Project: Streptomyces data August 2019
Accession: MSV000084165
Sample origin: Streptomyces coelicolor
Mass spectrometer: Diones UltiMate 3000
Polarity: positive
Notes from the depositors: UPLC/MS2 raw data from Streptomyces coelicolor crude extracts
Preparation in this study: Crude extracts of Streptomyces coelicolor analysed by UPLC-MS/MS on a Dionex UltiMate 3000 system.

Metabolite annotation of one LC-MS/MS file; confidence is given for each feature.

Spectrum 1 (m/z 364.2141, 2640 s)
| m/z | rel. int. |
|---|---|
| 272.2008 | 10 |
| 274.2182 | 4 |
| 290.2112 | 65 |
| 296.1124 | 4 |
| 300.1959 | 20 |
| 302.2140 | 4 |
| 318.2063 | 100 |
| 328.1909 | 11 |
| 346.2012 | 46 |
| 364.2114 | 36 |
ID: Fragment formulas: 346.2012 C20H28NO4+, 318.2063 C19H28NO3+, 300.1959 C19H26NO2+, 290.2112 C18H28NO2+. C20H30NO5+; most likely C20H29NO5 as [M+H]+. No structure assigned.
Chance of each structure for C20H29NO5 [M+H]+: CCCCCCCCCCCC1=C(O)C(=O)C2=C(NC(C(=O)O)C2)C1=O (in silico), p=0.16 | other, p=0.84

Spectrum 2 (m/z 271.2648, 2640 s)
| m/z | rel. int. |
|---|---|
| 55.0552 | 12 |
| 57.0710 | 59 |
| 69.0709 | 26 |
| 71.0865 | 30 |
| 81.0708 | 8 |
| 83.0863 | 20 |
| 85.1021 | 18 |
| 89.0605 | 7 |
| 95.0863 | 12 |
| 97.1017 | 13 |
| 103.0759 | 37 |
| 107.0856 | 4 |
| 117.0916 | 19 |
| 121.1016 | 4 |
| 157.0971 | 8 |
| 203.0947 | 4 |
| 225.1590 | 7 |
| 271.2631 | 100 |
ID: C17H35O2+; most likely C17H34O2 as [M+H]+. No structure assigned. Likely class: Fatty Acyls.
Chance of each structure for C17H34O2 [M+H]+: Methyl hexadecanoate, CCCCCCCCCCCCCCCC(=O)OC, p=0.38 | other, p=0.62

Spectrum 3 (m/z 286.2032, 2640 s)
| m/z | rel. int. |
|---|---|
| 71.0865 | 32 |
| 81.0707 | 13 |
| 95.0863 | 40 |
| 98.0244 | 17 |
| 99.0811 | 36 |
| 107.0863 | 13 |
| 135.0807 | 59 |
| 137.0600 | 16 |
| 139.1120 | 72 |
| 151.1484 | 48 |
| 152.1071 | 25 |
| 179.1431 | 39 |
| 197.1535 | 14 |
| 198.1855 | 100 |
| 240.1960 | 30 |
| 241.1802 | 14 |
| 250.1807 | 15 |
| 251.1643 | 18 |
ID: Assigned ions: 198.1855 C12H24NO+, 139.1120 C9H15O+, 135.0807 C9H11O+. Ion formula C15H28NO4+; adduct and structure open.

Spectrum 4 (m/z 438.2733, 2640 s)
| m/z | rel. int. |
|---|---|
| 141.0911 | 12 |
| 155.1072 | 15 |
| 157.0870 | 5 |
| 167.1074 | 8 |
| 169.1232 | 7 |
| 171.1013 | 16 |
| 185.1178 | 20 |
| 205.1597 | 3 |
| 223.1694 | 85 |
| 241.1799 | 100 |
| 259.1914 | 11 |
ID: Ion formula probably C20H40NO9+.

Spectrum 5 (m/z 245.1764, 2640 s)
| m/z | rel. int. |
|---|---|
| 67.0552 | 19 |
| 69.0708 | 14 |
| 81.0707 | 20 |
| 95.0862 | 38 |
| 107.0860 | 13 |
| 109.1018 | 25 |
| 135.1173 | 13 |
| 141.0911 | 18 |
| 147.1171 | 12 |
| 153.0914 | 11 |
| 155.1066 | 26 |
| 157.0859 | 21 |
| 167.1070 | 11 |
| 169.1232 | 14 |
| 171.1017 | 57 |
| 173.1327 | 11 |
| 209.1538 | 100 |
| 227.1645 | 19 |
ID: C13H25O4+; most likely C13H24O4 as [M+H]+. No structure assigned.

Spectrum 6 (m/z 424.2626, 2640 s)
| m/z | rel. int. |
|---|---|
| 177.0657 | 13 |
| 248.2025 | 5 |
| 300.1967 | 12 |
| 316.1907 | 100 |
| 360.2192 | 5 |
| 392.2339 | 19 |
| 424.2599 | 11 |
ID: Ion formula C25H34N3O3+; adduct and structure open.

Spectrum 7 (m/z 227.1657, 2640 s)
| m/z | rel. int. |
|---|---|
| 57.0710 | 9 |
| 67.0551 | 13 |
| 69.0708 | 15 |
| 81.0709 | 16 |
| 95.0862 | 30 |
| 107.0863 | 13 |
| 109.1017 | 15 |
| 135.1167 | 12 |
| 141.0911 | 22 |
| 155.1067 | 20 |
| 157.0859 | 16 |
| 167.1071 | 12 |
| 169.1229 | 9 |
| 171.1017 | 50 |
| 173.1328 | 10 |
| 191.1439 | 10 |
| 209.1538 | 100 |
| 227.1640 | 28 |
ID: Fragments: 209.1538 C13H21O2+, 171.1017 C9H15O3+, 141.0911 C8H13O2+, 95.0862 C7H11+. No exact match. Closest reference: 12-Hydroxy lauric acid, O=C(O)CCCCCCCCCCCO ([M+H-2H2O]+ 181.1587), shifted by +46.0055 (+CH2O2). 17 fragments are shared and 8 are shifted. Ion formula C13H23O3+. The scaffold is a hypothesis. Possibly an in-source product of 5.

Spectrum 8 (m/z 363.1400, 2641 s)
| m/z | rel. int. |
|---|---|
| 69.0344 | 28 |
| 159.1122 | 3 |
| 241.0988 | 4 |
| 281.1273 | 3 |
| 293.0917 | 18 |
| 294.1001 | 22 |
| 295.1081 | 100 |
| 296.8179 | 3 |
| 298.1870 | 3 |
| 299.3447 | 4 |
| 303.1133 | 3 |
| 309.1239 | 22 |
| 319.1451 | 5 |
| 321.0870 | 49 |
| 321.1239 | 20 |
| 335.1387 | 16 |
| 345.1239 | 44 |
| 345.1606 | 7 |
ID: Not annotated.

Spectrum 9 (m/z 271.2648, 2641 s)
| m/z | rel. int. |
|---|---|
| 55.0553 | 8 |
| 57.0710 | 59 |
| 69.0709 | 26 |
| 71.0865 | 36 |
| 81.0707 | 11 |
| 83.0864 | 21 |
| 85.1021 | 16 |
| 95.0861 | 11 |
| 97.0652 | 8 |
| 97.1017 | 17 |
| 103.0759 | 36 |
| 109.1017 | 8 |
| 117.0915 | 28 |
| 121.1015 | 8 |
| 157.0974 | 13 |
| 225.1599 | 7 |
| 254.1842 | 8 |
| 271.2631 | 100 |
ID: Assigned ions: 117.0915 C6H13O2+, 103.0759 C5H11O2+, 83.0864 C6H11+, 71.0865 C5H11+, 69.0709 C5H9+, 57.0710 C4H9+. C17H35O2+; most likely C17H34O2 as [M+H]+. No structure assigned.
Chance of each structure for C17H34O2 [M+H]+: Methyl hexadecanoate, CCCCCCCCCCCCCCCC(=O)OC, p=0.38 | other, p=0.62

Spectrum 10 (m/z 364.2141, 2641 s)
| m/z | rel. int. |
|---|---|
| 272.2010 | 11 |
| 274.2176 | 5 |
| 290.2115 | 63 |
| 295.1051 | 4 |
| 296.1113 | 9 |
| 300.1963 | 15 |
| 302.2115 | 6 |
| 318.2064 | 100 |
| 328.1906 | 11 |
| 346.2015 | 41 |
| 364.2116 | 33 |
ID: Assigned ions: 318.2064 C19H28NO3+, 290.2115 C18H28NO2+. C20H30NO5+; most likely C20H29NO5 as [M+H]+. No structure assigned.
Chance of each structure for C20H29NO5 [M+H]+: CCCCCCCCCCCC1=C(O)C(=O)C2=C(NC(C(=O)O)C2)C1=O (in silico), p=0.16 | other, p=0.84

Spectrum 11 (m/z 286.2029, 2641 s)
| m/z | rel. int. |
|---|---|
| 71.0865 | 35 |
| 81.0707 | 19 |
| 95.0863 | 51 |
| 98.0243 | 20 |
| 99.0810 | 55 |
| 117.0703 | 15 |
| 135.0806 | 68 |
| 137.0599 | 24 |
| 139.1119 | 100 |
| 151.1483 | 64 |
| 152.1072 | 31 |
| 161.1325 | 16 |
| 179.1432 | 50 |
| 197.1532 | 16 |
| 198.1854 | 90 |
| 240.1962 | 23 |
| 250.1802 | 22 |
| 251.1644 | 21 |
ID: Ion formula C15H28NO4+; adduct and structure open.

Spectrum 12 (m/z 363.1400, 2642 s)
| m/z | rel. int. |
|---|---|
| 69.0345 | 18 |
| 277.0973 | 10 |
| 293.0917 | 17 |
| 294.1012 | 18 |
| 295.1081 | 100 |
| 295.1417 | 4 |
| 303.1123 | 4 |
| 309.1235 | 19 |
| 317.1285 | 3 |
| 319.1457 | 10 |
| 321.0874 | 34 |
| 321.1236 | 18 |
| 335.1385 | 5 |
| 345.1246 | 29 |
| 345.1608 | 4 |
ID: No annotation.

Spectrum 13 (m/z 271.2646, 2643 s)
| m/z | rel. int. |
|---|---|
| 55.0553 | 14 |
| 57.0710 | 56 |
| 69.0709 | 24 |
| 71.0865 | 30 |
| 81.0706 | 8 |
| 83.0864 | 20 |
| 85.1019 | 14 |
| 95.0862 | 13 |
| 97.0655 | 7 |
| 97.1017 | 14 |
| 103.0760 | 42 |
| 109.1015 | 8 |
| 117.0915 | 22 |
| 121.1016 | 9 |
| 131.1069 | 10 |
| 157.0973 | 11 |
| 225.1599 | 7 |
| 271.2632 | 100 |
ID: C17H35O2+; most likely C17H34O2 as [M+H]+. No structure assigned. Likely class: Fatty Acyls.
Chance of each structure for C17H34O2 [M+H]+: Methyl hexadecanoate, CCCCCCCCCCCCCCCC(=O)OC, p=0.38 | other, p=0.62

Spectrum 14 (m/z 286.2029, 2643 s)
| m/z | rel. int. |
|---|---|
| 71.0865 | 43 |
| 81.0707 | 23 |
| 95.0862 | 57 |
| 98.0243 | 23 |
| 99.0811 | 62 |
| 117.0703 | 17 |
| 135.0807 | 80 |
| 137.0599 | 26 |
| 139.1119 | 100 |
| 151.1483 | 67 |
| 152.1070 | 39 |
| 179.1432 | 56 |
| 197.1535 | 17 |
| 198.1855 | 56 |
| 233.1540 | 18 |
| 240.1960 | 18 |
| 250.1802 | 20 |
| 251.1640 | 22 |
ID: Assigned ions: 151.1483 C11H19+, 139.1119 C9H15O+, 135.0807 C9H11O+. Ion formula C15H28NO4+; adduct and structure open.

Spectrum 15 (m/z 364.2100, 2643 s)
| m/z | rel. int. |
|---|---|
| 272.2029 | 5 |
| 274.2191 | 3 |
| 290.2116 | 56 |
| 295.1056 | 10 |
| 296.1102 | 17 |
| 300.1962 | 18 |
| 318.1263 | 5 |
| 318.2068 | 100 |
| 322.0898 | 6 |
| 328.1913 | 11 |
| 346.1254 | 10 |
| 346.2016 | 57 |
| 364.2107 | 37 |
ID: No annotation.

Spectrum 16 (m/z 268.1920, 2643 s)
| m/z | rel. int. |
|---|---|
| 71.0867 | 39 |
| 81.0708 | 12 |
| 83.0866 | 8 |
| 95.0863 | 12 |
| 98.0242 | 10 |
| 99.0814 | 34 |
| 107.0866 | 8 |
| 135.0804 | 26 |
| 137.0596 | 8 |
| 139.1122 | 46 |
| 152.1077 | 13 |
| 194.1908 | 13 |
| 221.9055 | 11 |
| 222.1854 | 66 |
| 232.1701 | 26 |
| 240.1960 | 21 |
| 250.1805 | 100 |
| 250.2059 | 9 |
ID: Ion formula C15H26NO3+; adduct and structure open.

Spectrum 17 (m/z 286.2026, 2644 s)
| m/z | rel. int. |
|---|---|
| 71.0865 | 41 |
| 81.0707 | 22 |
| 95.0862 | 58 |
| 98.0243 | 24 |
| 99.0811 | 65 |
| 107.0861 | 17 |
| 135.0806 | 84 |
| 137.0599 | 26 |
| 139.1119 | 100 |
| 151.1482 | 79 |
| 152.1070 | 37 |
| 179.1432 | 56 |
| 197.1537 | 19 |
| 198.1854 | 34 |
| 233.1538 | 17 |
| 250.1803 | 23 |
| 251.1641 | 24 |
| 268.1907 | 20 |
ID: Fragment formulas: 151.1482 C11H19+, 139.1119 C9H15O+, 135.0806 C9H11O+. Ion formula C15H28NO4+; adduct and structure open.

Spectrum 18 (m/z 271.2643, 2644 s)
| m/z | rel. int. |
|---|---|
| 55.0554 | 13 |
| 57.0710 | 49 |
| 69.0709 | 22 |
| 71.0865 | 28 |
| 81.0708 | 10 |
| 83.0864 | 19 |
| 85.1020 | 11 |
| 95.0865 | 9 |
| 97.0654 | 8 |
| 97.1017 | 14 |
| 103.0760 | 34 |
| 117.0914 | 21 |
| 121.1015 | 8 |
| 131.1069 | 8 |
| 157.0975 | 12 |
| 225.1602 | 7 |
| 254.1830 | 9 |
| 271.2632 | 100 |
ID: C17H35O2+; most likely C17H34O2 as [M+H]+. No structure assigned.
Chance of each structure for C17H34O2 [M+H]+: Methyl hexadecanoate, CCCCCCCCCCCCCCCC(=O)OC, p=0.38 | other, p=0.62

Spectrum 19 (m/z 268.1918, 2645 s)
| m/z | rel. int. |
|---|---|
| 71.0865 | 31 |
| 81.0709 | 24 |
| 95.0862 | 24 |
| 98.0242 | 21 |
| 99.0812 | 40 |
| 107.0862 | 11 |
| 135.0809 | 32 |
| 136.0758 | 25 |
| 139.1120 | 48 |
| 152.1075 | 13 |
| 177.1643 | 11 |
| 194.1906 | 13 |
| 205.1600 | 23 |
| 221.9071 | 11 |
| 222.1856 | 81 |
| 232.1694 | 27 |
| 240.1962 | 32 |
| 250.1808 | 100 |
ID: Main product ions: 250.1808 C15H24NO2+, 222.1856 C14H24NO+. Ion formula C15H26NO3+; adduct and structure open.

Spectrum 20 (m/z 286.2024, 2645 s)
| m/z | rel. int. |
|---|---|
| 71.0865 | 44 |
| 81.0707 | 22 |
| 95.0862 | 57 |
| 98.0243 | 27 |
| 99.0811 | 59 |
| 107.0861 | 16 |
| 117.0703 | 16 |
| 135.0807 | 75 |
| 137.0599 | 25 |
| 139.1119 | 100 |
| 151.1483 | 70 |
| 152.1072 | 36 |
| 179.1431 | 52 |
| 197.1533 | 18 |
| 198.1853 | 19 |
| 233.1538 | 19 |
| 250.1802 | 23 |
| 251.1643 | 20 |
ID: Ion formula C15H28NO4+; adduct and structure open.
